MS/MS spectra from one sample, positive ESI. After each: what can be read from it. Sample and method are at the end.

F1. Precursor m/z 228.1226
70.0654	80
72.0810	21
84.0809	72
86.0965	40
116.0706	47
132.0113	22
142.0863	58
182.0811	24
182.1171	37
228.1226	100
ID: The ion is C11H18NO4+. Confidence 0.99. Retention 26 s.
Assigned peaks: 228.1226 precursor; 182.1171 C10H16NO2+; 182.0811 C9H12NO3+; 142.0863 C7H12NO2+; 116.0706 C5H10NO2+; 86.0965 C5H12N+; 84.0809 C5H10N+; 72.0810 C4H10N+; 70.0654 C4H8N+

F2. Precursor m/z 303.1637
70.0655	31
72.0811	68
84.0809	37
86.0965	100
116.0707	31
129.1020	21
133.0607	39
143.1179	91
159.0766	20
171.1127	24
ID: C12H23N4O5+; most likely C12H22N4O5 as [M+H]+. No structure assigned. Likely class: Polypeptides. Confidence 0.98. Retention 26 s.
Assigned peaks: 171.1127 C8H15N2O2+; 159.0766 C6H11N2O3+; 143.1179 C7H15N2O+; 133.0607 C4H9N2O3+; 129.1020 C6H13N2O+; 116.0707 C5H10NO2+; 86.0965 C5H12N+; 84.0809 C5H10N+; 72.0811 C4H10N+; 70.0655 C4H8N+

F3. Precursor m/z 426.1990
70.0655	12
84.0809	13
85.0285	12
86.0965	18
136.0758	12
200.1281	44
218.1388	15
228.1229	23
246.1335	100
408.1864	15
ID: C17H32NO11+; most likely C17H31NO11 as [M+H]+. No structure assigned. Confidence 0.91. Retention 26 s.
Assigned peaks: 408.1864 C17H30NO10+; 246.1335 C11H20NO5+; 228.1229 C11H18NO4+; 218.1388 C10H20NO4+; 200.1281 C10H18NO3+; 136.0758 C8H10NO+; 86.0965 C5H12N+; 85.0285 C4H5O2+; 84.0809 C5H10N+; 70.0655 C4H8N+

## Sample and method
Organism: Mus musculus
Acquired on: Q Exactive
Strain: C57BL/6N
Method: C18 UHPLC, Q Exactive, positive mode
Material: feces
Project: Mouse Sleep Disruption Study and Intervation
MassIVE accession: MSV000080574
